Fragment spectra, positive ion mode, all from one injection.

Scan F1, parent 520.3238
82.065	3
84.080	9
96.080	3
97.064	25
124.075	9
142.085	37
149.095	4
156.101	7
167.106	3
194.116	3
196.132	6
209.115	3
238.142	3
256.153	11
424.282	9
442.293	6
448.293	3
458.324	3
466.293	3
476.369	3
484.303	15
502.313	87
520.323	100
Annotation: Fragments: 502.313 C29H44NO6+, 484.303 C29H42NO5+, 142.085 C7H12NO2+, 97.064 C6H9O+. The ion is C29H46NO7+. RT = 8.0 min

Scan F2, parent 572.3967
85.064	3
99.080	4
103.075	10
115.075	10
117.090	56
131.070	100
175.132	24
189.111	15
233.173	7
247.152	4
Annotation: Assigned ions: 189.111 C9H17O4+, 175.132 C9H19O3+, 131.070 C6H11O3+, 117.090 C6H13O2+. Likely formula C27H54O11 ([M+NH4]+, ion C27H58NO11+). Likely class: Organooxygen compounds. RT = 8.1 min.
Candidates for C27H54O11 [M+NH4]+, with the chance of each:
CC(O)COC(C)COC(C)COC(C)COC(C)COC(C)COC(C)COC(C)COC(C)C(=O)O (in silico): 21%
CC(O)COC(C)COC(C)COC(C)C(=O)OC(C)COC(C)COC(C)COC(C)COC(C)CO: 6%
CC(O)COC(C)COC(C)COC(C)COC(C)COC(C)COC(C)COC(C)COCCC(=O)O: 4%
something else: 69%

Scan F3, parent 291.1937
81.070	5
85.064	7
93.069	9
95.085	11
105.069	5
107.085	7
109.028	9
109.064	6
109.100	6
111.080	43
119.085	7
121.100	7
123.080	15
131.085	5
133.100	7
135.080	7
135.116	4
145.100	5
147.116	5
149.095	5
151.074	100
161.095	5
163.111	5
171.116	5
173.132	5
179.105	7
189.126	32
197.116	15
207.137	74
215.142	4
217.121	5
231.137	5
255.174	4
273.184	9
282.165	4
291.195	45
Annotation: Main product ions: 207.137 C13H19O2+, 151.074 C9H11O2+, 111.080 C7H11O+. The ion is C18H27O3+. RT = 8.1 min

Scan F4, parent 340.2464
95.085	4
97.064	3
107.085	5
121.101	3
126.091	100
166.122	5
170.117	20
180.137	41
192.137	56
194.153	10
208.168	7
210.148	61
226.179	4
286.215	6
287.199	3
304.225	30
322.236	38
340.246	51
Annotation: Likely formula C19H33NO4 ([M+H]+, ion C19H34NO4+). RT = 8.1 min

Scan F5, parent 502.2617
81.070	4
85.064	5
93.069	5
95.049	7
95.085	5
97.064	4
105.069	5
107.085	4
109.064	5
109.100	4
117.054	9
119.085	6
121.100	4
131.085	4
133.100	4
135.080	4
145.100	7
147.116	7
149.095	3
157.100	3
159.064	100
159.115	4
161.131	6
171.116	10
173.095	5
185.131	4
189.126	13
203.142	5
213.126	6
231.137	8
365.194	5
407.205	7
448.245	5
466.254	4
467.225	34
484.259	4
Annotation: Peaks explained: 467.225 C24H35O9+, 159.064 C7H11O4+. Likely formula C24H36O10 ([M+NH4]+, ion C24H40NO10+). RT = 8.1 min

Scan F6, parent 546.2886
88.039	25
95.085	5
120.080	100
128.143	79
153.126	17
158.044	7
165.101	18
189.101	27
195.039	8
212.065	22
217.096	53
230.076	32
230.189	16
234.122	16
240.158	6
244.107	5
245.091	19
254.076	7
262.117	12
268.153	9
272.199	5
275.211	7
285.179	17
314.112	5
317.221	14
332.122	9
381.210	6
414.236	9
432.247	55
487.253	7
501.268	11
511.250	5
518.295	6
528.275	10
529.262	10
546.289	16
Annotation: Main product ions: 128.143 C8H18N+, 120.080 C8H10N+. Likely formula C27H39N5O7 ([M+H]+, ion C27H40N5O7+). RT = 8.1 min

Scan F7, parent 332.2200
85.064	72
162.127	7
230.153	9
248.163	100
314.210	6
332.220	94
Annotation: Fragment formulas: 314.210 C20H28NO2+, 248.163 C15H22NO2+, 230.153 C15H20NO+, 162.127 C11H16N+, 85.064 C5H9O+. The ion is C20H30NO3+. RT = 8.2 min

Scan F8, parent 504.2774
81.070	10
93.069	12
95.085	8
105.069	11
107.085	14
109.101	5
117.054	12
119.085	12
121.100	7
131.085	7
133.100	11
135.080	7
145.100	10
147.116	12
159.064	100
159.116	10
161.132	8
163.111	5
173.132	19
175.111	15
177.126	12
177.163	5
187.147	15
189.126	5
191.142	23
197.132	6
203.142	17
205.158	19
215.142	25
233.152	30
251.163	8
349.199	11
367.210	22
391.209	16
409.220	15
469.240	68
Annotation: Fragments: 469.240 C24H37O9+, 233.152 C15H21O2+, 159.064 C7H11O4+. Likely formula C24H38O10 ([M+NH4]+, ion C24H42NO10+). RT = 8.2 min

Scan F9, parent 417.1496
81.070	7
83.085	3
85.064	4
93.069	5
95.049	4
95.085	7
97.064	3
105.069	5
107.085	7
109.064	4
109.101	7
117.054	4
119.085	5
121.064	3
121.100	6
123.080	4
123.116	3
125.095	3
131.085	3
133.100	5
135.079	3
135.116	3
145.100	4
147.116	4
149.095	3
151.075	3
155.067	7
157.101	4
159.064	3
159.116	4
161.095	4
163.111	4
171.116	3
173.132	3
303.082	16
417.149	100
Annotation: Fragment formulas: 303.082 C14H16NaO6+, 155.067 C6H12NaO3+, 109.101 C8H13+, 107.085 C8H11+. Likely formula C20H26O8 ([M+Na]+, ion C20H26NaO8+). RT = 8.2 min.
Candidates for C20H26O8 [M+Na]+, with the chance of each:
6-[2-(5-carboxypentoxycarbonyl)benzoyl]oxyhexanoic acid, O=C(O)CCCCCOC(=O)c1ccccc1C(=O)OCCCCCC(=O)O: 14%
something else: 86%

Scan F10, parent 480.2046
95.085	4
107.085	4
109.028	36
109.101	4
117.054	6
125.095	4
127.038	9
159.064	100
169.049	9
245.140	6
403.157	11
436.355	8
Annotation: Assigned ions: 403.157 C18H27O10+, 159.064 C7H11O4+, 127.038 C6H7O3+, 109.028 C6H5O2+. Likely formula C20H30O12 ([M+NH4]+, ion C20H34NO12+). RT = 8.2 min

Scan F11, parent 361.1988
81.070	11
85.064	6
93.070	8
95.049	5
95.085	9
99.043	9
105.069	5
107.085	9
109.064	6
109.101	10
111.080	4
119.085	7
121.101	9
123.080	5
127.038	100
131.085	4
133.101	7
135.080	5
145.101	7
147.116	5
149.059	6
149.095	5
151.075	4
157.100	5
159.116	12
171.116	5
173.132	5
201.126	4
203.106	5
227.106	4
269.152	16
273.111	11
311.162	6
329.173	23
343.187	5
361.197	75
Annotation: The ion is C21H29O5+. RT = 8.2 min

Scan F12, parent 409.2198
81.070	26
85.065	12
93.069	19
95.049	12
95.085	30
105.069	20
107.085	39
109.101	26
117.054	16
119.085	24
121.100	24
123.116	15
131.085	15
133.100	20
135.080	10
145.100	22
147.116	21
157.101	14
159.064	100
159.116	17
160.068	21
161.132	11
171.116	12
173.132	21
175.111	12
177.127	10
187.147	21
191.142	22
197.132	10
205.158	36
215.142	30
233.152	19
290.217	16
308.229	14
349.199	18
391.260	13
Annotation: The ion is C22H33O7+. RT = 8.2 min

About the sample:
Source given for the study: environmental samples
MS platform: Q Exactive
Study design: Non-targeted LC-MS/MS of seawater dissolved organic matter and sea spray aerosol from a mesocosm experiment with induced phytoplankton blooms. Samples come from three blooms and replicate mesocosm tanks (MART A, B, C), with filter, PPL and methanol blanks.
Sample metadata: setting: BEAST 2018 mesocosm experiment; bloom: 2; time: time point A; material: sea spray aerosol
Study: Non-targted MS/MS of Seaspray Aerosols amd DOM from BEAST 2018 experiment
